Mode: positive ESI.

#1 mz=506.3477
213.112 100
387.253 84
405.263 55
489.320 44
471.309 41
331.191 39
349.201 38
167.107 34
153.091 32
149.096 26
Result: C29H48NO6+; most likely C29H44O6 as [M+NH4]+. No structure assigned. (p = 0.96). Retention 648 s.
Annotated peaks: 153.091: C9H13O2+; 167.107: C10H15O2+; 213.112: C11H17O4+; 331.191: C20H27O4+ (C9H21NO2 lost); 349.201: C20H29O5+ (C9H19NO lost); 387.253: C24H35O4+ (C5H13NO2 lost)

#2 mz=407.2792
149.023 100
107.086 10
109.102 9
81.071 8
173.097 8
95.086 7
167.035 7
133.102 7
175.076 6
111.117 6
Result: The ion is C24H39O5+. (p = 1.00). Retention 656 s.
Annotated peaks: 81.071: C6H9+; 95.086: C7H11+; 107.086: C8H11+; 109.102: C8H13+; 111.117: C8H15+; 133.102: C10H13+; 149.023: C8H5O3+; 167.035: C8H7O4+; 175.076: C11H11O2+

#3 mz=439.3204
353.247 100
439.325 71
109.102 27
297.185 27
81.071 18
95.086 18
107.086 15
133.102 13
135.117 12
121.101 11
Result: The ion is C29H43O3+. (p = 0.97). Retention 669 s.
Annotated peaks: 81.071: C6H9+; 95.086: C7H11+; 107.086: C8H11+; 109.102: C8H13+; 121.101: C9H13+; 133.102: C10H13+; 135.117: C10H15+; 297.185: C20H25O2+ (C9H18O lost); 353.247: C24H33O2+ (C5H10O lost); 439.325: C29H43O3+ (precursor)

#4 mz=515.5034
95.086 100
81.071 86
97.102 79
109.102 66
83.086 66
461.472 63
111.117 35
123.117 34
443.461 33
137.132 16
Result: The ion is C32H67O4+. Class: Fatty Acyls. (p = 0.99). Retention 695 s.
Annotated peaks: 81.071: C6H9+; 83.086: C6H11+; 95.086: C7H11+; 97.102: C7H13+; 109.102: C8H13+; 111.117: C8H15+; 123.117: C9H15+; 137.132: C10H17+; 443.461: C32H59+ (H8O4 lost); 461.472: C32H61O+ (3 H2O lost)

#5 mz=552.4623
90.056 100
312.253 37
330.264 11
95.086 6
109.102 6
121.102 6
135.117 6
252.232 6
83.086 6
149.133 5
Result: The ion is C33H62NO5+. Class: Carboxylic acids and derivatives. (p = 0.99). Retention 698 s.
Annotated peaks: 83.086: C6H11+; 90.056: C3H8NO2+; 95.086: C7H11+; 109.102: C8H13+; 121.102: C9H13+; 135.117: C10H15+; 149.133: C11H17+; 252.232: C16H30NO+; 312.253: C18H34NO3+; 330.264: C18H36NO4+

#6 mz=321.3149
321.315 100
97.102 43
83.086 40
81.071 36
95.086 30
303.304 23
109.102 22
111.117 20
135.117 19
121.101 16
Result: The ion is C22H41O+. Class: Fatty Acyls. May be an in-source fragment. (p = 1.00). Retention 747 s.
Annotated peaks: 81.071: C6H9+; 83.086: C6H11+; 95.086: C7H11+; 97.102: C7H13+; 109.102: C8H13+; 111.117: C8H15+; 121.101: C9H13+; 135.117: C10H15+ (C12H26O lost); 321.315: C22H41O+ (precursor)

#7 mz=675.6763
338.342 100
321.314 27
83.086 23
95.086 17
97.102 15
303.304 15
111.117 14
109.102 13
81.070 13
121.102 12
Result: The ion is C44H87N2O2+. Class: Fatty Acyls. (p = 0.99). Retention 749 s.
Annotated peaks: 81.070: C6H9+; 83.086: C6H11+; 95.086: C7H11+; 97.102: C7H13+; 109.102: C8H13+; 111.117: C8H15+; 121.102: C9H13+; 338.342: C22H44NO+

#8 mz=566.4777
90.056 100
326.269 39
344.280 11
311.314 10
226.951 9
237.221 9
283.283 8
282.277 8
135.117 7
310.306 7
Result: C34H64NO5+; most likely C34H63NO5 as [M+H]+. No structure assigned. Class: Carboxylic acids and derivatives. (p = 0.97). Retention 757 s.
Chance of each structure for C34H63NO5 [M+H]+: COC(=O)CNC(=O)CC(CCCCCCCCCCC(C)C)OC(=O)CCC=CCCCCCCCC(C)C (in silico): 14%; none of these: 86%
Annotated peaks: 90.056: C3H8NO2+; 135.117: C10H15+; 237.221: C16H29O+; 326.269: C19H36NO3+; 344.280: C19H38NO4+

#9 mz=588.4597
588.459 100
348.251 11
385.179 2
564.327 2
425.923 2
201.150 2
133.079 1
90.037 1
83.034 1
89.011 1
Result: C34H63NNaO5+; most likely C34H63NO5 as [M+Na]+. No structure assigned. Class: Carboxylic acids and derivatives. This ion alone may not settle the call. (p = 0.92). Retention 759 s.
Annotated peaks: 201.150: C11H21O3+; 348.251: C19H35NNaO3+; 588.459: C34H63NNaO5+ (precursor)

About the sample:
Source given for the study: environmental samples
MS platform: Q Exactive
Preparation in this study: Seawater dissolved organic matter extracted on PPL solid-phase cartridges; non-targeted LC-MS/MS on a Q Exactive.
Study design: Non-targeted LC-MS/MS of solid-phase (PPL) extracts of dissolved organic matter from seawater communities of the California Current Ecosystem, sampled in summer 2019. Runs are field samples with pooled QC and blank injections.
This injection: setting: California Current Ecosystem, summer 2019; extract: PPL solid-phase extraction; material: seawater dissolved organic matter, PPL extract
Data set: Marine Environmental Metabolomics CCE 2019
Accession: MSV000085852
